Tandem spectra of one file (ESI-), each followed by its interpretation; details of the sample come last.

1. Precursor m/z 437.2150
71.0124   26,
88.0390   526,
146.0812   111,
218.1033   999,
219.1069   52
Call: Composition C18H33N2O10-; not identified further. Class: Organooxygen compounds. Estimated probability 1.00. Retention time: 2.1 min. CE 30.
Peak assignments: 88.0390 = C3H6NO2-; 146.0812 = C6H12NO3-

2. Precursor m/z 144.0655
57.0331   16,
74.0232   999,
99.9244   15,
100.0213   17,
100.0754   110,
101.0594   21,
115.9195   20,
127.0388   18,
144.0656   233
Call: Tentative composition C6H10NO3-. Estimated probability 0.72. Retention time: 2.1 min. CE 30.
Ranked candidates for C6H11NO3 [M-H]-: N-Isobutyrylglycine, CC(C)C(=O)NCC(=O)O 14%; N-butyrylglycine, CCCC(=O)NCC(=O)O 7%; other 79%
Peak assignments: 74.0232 = C2H4NO2- (loss of C4H6O); 100.0754 = C5H10NO- (loss of CO2); 144.0656 = precursor

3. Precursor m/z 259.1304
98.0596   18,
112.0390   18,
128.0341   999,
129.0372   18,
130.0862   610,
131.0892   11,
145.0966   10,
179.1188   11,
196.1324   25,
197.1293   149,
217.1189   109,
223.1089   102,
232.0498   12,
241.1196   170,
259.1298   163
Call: Composition C11H19N2O5-; not identified further. Class: Carboxylic acids and derivatives. Estimated probability 1.00. Retention time: 2.1 min. CE 30.
Peak assignments: 128.0341 = C5H6NO3- (loss of C6H13NO2); 130.0862 = C6H12NO2- (loss of C5H7NO3); 197.1293 = C10H17N2O2- (loss of CH2O3); 217.1189 = C9H17N2O4- (loss of C2H2O); 223.1089 = C11H15N2O3- (loss of 2 H2O); 241.1196 = C11H17N2O4- (loss of H2O); 259.1298 = precursor

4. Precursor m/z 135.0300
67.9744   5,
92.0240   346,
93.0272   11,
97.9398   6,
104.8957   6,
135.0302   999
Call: Composition C5H3N4O-; not identified further. Estimated probability 0.92. Retention time: 2.1 min. CE 30.
Peak assignments: 92.0240 = C4H2N3- (loss of HNCO); 135.0302 = precursor

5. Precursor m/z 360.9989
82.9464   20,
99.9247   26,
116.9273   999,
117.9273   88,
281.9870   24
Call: Unknown. Retention time: 2.1 min. CE 30.

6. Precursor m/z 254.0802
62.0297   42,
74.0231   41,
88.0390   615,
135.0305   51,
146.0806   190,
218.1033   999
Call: [M+Cl]- of C9H17NO5: pantothenic acid, CC(C)(CO)C(O)C(=O)NCCC(=O)O, or an isomer much like it. Class: Organooxygen compounds. Estimated probability 0.94. Retention time: 2.1 min. CE 30.
Ranked candidates for C9H17NO5 [M+Cl]-: pantothenic acid, CC(C)(CO)C(O)C(=O)NCCC(=O)O 48%; other 52%
Peak assignments: 74.0231 = C2H4NO2- (loss of C7H13ClO3); 88.0390 = C3H6NO2- (loss of C6H11ClO3); 146.0806 = C6H12NO3- (loss of C3H5ClO2); 218.1033 = C9H16NO5- (loss of HCl)

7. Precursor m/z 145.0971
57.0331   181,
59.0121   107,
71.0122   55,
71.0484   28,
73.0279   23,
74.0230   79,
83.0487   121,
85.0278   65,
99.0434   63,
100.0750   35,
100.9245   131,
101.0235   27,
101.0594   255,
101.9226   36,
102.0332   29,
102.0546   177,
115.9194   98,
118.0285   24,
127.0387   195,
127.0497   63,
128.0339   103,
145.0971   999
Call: Composition C6H13N2O2-; not identified further. Estimated probability 0.99. Retention time: 2.3 min. CE 30.
Peak assignments: 57.0331 = C3H5O- (loss of C3H8N2O); 59.0121 = C2H3O2- (loss of C4H10N2); 71.0122 = C3H3O2- (loss of C3H10N2); 71.0484 = C4H7O- (loss of C2H6N2O); 73.0279 = C3H5O2- (loss of C3H8N2); 74.0230 = C2H4NO2- (loss of C4H9N); 83.0487 = C5H7O- (loss of CH6N2O); 85.0278 = C4H5O2- (loss of C2H8N2); 99.0434 = C5H7O2- (loss of CH6N2); 100.0750 = C5H10NO- (loss of CH3NO); 101.0594 = C5H9O2- (loss of CH4N2); 102.0546 = C4H8NO2- (loss of C2H5N); 145.0971 = precursor

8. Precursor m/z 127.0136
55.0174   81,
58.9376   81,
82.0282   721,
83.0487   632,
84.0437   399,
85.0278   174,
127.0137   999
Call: No annotation. Retention time: 2.3 min. CE 30.

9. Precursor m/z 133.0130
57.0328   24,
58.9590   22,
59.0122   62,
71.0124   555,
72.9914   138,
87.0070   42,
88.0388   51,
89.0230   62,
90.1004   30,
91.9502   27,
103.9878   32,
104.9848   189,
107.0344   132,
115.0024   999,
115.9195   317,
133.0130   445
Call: Composition C4H5O5-; not identified further. Estimated probability 0.92. Retention time: 2.3 min. CE 30.
Peak assignments: 59.0122 = C2H3O2- (loss of C2H2O3); 71.0124 = C3H3O2- (loss of CH2O3); 72.9914 = C2HO3- (loss of C2H4O2); 87.0070 = C3H3O3- (loss of CH2O2); 89.0230 = C3H5O3- (loss of CO2); 115.0024 = C4H3O4- (loss of H2O); 133.0130 = precursor

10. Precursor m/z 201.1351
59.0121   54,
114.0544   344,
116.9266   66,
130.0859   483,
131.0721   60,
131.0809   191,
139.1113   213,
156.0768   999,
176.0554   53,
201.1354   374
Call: Likely formula C8H18N4O2 ([M-H]-, ion C8H17N4O2-). Class: Carboxylic acids and derivatives. Estimated probability 0.99. Retention time: 2.4 min. CE 30.
Peak assignments: 114.0544 = C5H8NO2- (loss of C3H9N3); 130.0859 = C6H12NO2- (loss of C2H5N3); 131.0809 = C5H11N2O2- (loss of C3H6N2); 156.0768 = C6H10N3O2- (loss of C2H7N); 201.1354 = precursor

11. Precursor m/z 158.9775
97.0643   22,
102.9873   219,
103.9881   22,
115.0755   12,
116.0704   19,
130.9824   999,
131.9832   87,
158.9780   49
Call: No confident match or formula. Retention time: 2.6 min. CE 30.

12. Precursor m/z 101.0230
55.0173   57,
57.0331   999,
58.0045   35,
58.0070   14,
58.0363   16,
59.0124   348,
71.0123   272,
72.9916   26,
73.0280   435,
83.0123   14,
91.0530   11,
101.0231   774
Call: Composition C4H5O3-; not identified further. Estimated probability 1.00. Retention time: 2.7 min. CE 30.
Peak assignments: 55.0173 = C3H3O- (loss of CH2O2); 57.0331 = C3H5O- (loss of CO2); 59.0124 = C2H3O2- (loss of C2H2O); 71.0123 = C3H3O2- (loss of CH2O); 73.0280 = C3H5O2- (loss of CO); 101.0231 = precursor

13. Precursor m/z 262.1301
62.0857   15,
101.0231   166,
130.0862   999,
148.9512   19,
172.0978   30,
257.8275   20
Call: Likely formula C11H21NO6 ([M-H]-, ion C11H20NO6-). Class: Carboxylic acids and derivatives. Estimated probability 0.99. Retention time: 2.9 min. CE 30.
Ranked candidates for C11H21NO6 [M-H]-: CC(C)CC(NCC(=O)C(O)C(O)CO)C(=O)O 9%; CCC(C)C(NCC(=O)C(O)C(O)CO)C(=O)O 5%; other 86%
Peak assignments: 101.0231 = C4H5O3- (loss of C7H15NO3); 130.0862 = C6H12NO2- (loss of C5H8O4)

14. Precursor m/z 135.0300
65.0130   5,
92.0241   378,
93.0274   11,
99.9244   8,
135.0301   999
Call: Composition C5H3N4O-; not identified further. Class: Imidazopyrimidines. Estimated probability 1.00. Retention time: 2.9 min. CE 30.
Peak assignments: 92.0241 = C4H2N3- (loss of HNCO); 135.0301 = precursor

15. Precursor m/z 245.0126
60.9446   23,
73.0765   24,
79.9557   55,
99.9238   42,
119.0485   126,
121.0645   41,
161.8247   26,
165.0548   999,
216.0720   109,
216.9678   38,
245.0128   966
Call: Likely formula C9H10O6S ([M-H]-, ion C9H9O6S-). Class: Phenylpropanoic acids. Estimated probability 0.97. Retention time: 2.9 min. CE 30.
Ranked candidates for C9H10O6S [M-H]-: 3-[4-(sulfooxy)phenyl]propanoic acid, O=C(O)CCc1ccc(OS(=O)(=O)O)cc1 7%; 3-(3-Hydroxyphenyl)propionic acid sulfate, O=C(O)CCc1cccc(OS(=O)(=O)O)c1 4%; other 89%
Peak assignments: 119.0485 = C8H7O- (loss of CH2O5S); 121.0645 = C8H9O- (loss of CO5S); 165.0548 = C9H9O3- (loss of SO3); 245.0128 = precursor

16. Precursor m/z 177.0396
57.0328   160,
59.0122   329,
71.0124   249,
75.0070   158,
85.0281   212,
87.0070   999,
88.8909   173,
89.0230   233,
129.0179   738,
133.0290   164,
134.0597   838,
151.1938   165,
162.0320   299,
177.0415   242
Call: Composition C6H9O6-; not identified further. Estimated probability 1.00. Retention time: 3.0 min. CE 30.
Peak assignments: 57.0328 = C3H5O- (loss of C3H4O5); 59.0122 = C2H3O2- (loss of C4H6O4); 71.0124 = C3H3O2- (loss of C3H6O4); 75.0070 = C2H3O3- (loss of C4H6O3); 85.0281 = C4H5O2- (loss of C2H4O4); 87.0070 = C3H3O3- (loss of C3H6O3); 89.0230 = C3H5O3- (loss of C3H4O3); 129.0179 = C5H5O4- (loss of CH4O2)

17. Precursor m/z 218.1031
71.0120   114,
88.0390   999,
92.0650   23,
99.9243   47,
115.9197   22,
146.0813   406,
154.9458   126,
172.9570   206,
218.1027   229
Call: Composition C9H16NO5-; not identified further. Class: Organooxygen compounds. Estimated probability 1.00. Retention time: 3.0 min. CE 30.
Peak assignments: 71.0120 = C3H3O2- (loss of C6H13NO3); 88.0390 = C3H6NO2- (loss of C6H10O3); 146.0813 = C6H12NO3- (loss of C3H4O2); 218.1027 = precursor

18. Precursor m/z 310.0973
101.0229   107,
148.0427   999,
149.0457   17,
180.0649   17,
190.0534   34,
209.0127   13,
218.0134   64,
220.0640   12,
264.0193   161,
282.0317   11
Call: Likely formula C11H21NO7S ([M-H]-, ion C11H20NO7S-). Estimated probability 0.96. Retention time: 3.0 min. CE 30.
Peak assignments: 101.0229 = C4H5O3-; 148.0427 = C5H10NO2S- (loss of C6H10O5)

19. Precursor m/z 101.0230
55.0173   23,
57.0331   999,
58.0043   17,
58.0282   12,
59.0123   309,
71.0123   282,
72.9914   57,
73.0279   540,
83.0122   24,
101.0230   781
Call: Tentative composition C4H5O3-. May be an in-source fragment. Estimated probability 0.69. Retention time: 3.1 min. CE 30.
Peak assignments: 57.0331 = C3H5O- (loss of CO2); 59.0123 = C2H3O2- (loss of C2H2O); 71.0123 = C3H3O2- (loss of CH2O); 72.9914 = C2HO3- (loss of C2H4); 73.0279 = C3H5O2- (loss of CO); 101.0230 = precursor

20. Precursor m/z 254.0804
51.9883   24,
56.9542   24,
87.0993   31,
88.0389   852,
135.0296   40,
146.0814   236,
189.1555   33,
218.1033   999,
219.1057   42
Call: [M+Cl]- of C9H17NO5: pantothenic acid, CC(C)(CO)C(O)C(=O)NCCC(=O)O, or an isomer much like it. Class: Organooxygen compounds. Estimated probability 0.94. Retention time: 3.1 min. CE 30.
Ranked candidates for C9H17NO5 [M+Cl]-: pantothenic acid, CC(C)(CO)C(O)C(=O)NCCC(=O)O 48%; other 52%
Peak assignments: 88.0389 = C3H6NO2- (loss of C6H11ClO3); 146.0814 = C6H12NO3- (loss of C3H5ClO2); 218.1033 = C9H16NO5- (loss of HCl)

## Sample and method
Sample origin: Mus musculus
MS platform: Thermo Q Exactive Orbitrap
Treatment: sham surgery
Strain: C57BL/6
Time: day 21 after surgery
Method: negative mode
Material: kidney
This injection: chromatography: Reversed phase; ACQUITY UPLC® HSS T3 column
Dataset: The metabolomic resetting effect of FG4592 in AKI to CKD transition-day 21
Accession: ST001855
